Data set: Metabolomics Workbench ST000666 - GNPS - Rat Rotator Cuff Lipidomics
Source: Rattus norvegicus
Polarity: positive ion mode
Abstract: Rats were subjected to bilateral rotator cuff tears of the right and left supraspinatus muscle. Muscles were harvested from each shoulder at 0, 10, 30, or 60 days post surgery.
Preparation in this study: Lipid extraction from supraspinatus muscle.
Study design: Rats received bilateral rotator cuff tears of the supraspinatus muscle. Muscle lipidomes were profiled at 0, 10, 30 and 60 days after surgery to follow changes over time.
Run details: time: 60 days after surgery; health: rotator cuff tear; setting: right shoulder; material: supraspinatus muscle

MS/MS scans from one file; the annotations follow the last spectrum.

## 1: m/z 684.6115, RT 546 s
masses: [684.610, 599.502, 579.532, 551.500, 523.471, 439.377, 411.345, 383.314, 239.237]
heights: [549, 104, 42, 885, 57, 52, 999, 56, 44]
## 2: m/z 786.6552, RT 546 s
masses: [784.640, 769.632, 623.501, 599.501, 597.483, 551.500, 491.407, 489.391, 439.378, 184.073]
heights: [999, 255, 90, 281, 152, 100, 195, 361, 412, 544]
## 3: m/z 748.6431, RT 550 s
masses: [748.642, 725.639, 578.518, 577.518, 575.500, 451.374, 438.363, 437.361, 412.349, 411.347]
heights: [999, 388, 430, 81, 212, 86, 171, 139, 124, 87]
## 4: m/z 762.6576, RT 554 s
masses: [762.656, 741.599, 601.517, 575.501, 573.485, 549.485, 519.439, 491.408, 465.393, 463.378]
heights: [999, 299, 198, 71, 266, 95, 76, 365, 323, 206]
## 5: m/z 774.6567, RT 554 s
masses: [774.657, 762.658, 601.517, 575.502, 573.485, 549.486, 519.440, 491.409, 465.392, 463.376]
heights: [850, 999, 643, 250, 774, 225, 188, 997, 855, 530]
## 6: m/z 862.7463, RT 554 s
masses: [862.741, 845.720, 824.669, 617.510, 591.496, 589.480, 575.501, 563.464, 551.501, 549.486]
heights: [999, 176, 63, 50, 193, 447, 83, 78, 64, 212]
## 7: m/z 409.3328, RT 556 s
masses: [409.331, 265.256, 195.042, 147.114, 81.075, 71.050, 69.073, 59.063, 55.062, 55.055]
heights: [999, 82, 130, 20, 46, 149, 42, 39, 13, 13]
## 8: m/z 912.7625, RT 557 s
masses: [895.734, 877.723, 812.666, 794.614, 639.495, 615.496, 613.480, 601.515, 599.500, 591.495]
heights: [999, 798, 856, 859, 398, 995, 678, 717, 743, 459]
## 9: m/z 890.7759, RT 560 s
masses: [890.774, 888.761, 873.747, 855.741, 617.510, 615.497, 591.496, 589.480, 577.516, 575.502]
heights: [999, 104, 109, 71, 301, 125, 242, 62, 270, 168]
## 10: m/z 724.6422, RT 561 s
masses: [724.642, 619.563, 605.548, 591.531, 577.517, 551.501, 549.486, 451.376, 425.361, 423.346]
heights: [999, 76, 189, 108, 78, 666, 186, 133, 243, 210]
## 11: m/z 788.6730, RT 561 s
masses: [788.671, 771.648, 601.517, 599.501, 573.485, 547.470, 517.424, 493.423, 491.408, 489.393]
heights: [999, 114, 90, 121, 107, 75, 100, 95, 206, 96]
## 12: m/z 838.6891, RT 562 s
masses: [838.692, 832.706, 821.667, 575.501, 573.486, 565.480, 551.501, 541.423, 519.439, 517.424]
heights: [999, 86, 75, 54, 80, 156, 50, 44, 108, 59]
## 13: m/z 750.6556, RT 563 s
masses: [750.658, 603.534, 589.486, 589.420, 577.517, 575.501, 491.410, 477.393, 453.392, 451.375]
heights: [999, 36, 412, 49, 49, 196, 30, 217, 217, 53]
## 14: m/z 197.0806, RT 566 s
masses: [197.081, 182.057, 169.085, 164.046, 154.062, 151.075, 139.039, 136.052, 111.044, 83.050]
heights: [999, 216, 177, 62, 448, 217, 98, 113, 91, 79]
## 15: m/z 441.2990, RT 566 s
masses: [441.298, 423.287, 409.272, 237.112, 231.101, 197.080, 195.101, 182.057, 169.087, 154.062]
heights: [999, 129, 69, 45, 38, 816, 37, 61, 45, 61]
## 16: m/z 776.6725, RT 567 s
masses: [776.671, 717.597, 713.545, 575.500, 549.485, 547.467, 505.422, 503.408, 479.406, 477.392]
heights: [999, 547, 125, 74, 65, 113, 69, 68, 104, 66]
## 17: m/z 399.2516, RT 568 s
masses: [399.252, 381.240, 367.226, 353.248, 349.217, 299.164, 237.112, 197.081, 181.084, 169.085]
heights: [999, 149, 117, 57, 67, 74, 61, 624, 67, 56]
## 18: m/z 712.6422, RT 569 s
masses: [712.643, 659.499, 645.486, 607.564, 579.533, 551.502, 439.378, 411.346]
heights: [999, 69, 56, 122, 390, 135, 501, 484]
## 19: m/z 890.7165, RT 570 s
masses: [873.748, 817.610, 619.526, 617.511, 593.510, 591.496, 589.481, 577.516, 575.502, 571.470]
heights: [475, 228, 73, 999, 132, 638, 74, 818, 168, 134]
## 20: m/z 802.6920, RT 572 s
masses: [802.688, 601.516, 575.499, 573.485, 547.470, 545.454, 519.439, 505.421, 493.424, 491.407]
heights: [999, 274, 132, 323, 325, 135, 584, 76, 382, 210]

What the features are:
1 (684.6115): Level 3: TG 38:0 | C41H78O6 | [M+NH4]+.
Peak assignments: 684.610 C41H82NO6+ precursor | 579.532 C37H71O4+ | 551.500 C35H67O4+ | 523.471 C33H63O4+ | 439.377 C27H51O4+ | 411.345 C25H47O4+ | 383.314 C23H43O4+ | 239.237 C16H31O+
2 (786.6552): Formula only (level 4): ion C49H88NO6+; adduct uncertain.
Peak assignments: 769.632 C49H85O6+ (NH3 lost) | 599.501 C39H67O4+ | 551.500 C35H67O4+ | 491.407 C31H55O4+ | 489.391 C31H53O4+ | 439.378 C27H51O4+ | 184.073 C9H12O4+•
3 (748.6431): triacylglycerol; TG 43:3; C46H82O6; [M+NH4]+.
Peak assignments: 748.642 C46H86NO6+ precursor | 577.518 C37H69O4+ | 575.500 C37H67O4+ | 437.361 C27H49O4+ | 411.347 C25H47O4+
4 (762.6576): triacylglycerol; TG 44:3; C47H84O6; [M+NH4]+. Sum composition; the individual chains are not resolved. Possibly an in-source product of 5.
Peak assignments: 762.656 C47H88NO6+ precursor | 601.517 C39H69O4+ | 575.501 C37H67O4+ | 573.485 C37H65O4+ | 549.485 C35H65O4+ | 519.439 C33H59O4+ | 491.408 C31H55O4+ | 465.393 C29H53O4+ | 463.378 C29H51O4+
5 (774.6567): Composition C48H88NO6+; not identified further. Class: Glycerolipids.
Peak assignments: 774.657 C48H88NO6+ precursor | 601.517 C39H69O4+ | 575.502 C37H67O4+ | 573.485 C37H65O4+ | 549.486 C35H65O4+ | 519.440 C33H59O4+ | 491.409 C31H55O4+ | 465.392 C29H53O4+ | 463.376 C29H51O4+
6 (862.7463): Formula only (level 4): C53H96O7, [M+NH4]+.
Peak assignments: 862.741 C53H100NO7+ precursor | 845.720 C53H97O7+ (NH3 lost) | 617.510 C39H69O5+ | 591.496 C37H67O5+ | 589.480 C37H65O5+ | 575.501 C37H67O4+ | 563.464 C35H63O5+ | 551.501 C35H67O4+ | 549.486 C35H65O4+
7 (409.3328): Not annotated.
8 (912.7625): Composition C57H102NO7+; not identified further. Class: Glycerolipids.
Peak assignments: 895.734 C57H99O7+ (NH3 lost) | 877.723 C57H97O6+ (H2O + NH3 lost) | 812.666 C55H88O4+• | 639.495 C41H67O5+ | 615.496 C39H67O5+ | 613.480 C39H65O5+ | 601.515 C39H69O4+ | 599.500 C39H67O4+ | 591.495 C37H67O5+
9 (890.7759): Composition C55H104NO7+; not identified further. Class: Glycerolipids.
Peak assignments: 890.774 C55H104NO7+ precursor | 855.741 C55H99O6+ (H2O + NH3 lost) | 617.510 C39H69O5+ | 591.496 C37H67O5+ | 589.480 C37H65O5+ | 577.516 C37H69O4+ | 575.502 C37H67O4+
10 (724.6422): [M+NH4]+ of TG 41:1, C44H82O6 (rule-based lipid annotation).
Peak assignments: 724.642 C44H86NO6+ precursor | 619.563 C40H75O4+ | 605.548 C39H73O4+ | 591.531 C38H71O4+ | 577.517 C37H69O4+ | 551.501 C35H67O4+ | 549.486 C35H65O4+ | 451.376 C28H51O4+ | 425.361 C26H49O4+ | 423.346 C26H47O4+
11 (788.6730): Composition C49H90NO6+; not identified further. Class: Glycerolipids. Confidence 1.00.
Peak assignments: 788.671 C49H90NO6+ precursor | 771.648 C49H87O6+ (NH3 lost) | 601.517 C39H69O4+ | 599.501 C39H67O4+ | 573.485 C37H65O4+ | 547.470 C35H63O4+ | 517.424 C33H57O4+ | 493.423 C31H57O4+ | 491.408 C31H55O4+ | 489.393 C31H53O4+
12 (838.6891): [M+NH4]+ of TG 50:7, C53H88O6 (rule-based lipid annotation).
Peak assignments: 838.692 C53H92NO6+ precursor | 821.667 C53H89O6+ (NH3 lost) | 575.501 C37H67O4+ | 573.486 C37H65O4+ | 565.480 C35H65O5+ | 551.501 C35H67O4+ | 541.423 C35H57O4+ | 519.439 C33H59O4+ | 517.424 C33H57O4+
13 (750.6556): [M+NH4]+ of TG 43:2, C46H84O6 (rule-based lipid annotation). Only the total of carbons and double bonds is known.
Peak assignments: 750.658 C46H88NO6+ precursor | 603.534 C39H71O4+ | 577.517 C37H69O4+ | 575.501 C37H67O4+ | 491.410 C31H55O4+ | 477.393 C30H53O4+ | 453.392 C28H53O4+ | 451.375 C28H51O4+
14 (197.0806): Composition C10H13O4+; not identified further.
Peak assignments: 197.081 C10H13O4+ precursor | 182.057 C9H10O4+• | 169.085 C9H13O3+ (CO lost) | 164.046 C9H8O3+• | 154.062 C8H10O3+• | 151.075 C9H11O2+ (CH2O2 lost) | 139.039 C7H7O3+ (C3H6O lost) | 136.052 C8H8O2+• | 111.044 C6H7O2+ (C4H6O2 lost)
15 (441.2990): Ion formula probably C28H41O4+. Confidence 0.53.
Peak assignments: 441.298 C28H41O4+ precursor | 423.287 C28H39O3+ (H2O lost) | 409.272 C27H37O3+ (CH4O lost) | 237.112 C13H17O4+ | 231.101 C14H15O3+ | 197.080 C10H13O4+ | 195.101 C11H15O3+ | 169.087 C9H13O3+
16 (776.6725): triacylglycerol; TG 45:3; C48H86O6; [M+NH4]+. Only the total of carbons and double bonds is known.
Peak assignments: 776.671 C48H90NO6+ precursor | 575.500 C37H67O4+ | 549.485 C35H65O4+ | 505.422 C32H57O4+ | 503.408 C32H55O4+ | 479.406 C30H55O4+ | 477.392 C30H53O4+
17 (399.2516): Composition C25H35O4+; not identified further. Confidence 0.98.
Peak assignments: 399.252 C25H35O4+ precursor | 381.240 C25H33O3+ (H2O lost) | 367.226 C24H31O3+ (CH4O lost) | 353.248 C24H33O2+ (CH2O2 lost) | 349.217 C24H29O2+ (CH6O2 lost) | 299.164 C19H23O3+ | 237.112 C13H17O4+ | 197.081 C10H13O4+
18 (712.6422): Lipid: TG 40:0 (C43H82O6, [M+NH4]+).
Peak assignments: 712.643 C43H86NO6+ precursor | 607.564 C39H75O4+ | 579.533 C37H71O4+ | 551.502 C35H67O4+ | 439.378 C27H51O4+ | 411.346 C25H47O4+
19 (890.7165): Ion formula probably C57H96NO6+.
Peak assignments: 619.526 C39H71O5+ | 617.511 C39H69O5+ | 593.510 C37H69O5+ | 591.496 C37H67O5+ | 589.481 C37H65O5+ | 577.516 C37H69O4+ | 575.502 C37H67O4+ | 571.470 C37H63O4+
20 (802.6920): triacylglycerol; TG 47:4; C50H88O6; [M+NH4]+.
Peak assignments: 802.688 C50H92NO6+ precursor | 601.516 C39H69O4+ | 573.485 C37H65O4+ | 547.470 C35H63O4+ | 545.454 C35H61O4+ | 519.439 C33H59O4+ | 493.424 C31H57O4+ | 491.407 C31H55O4+
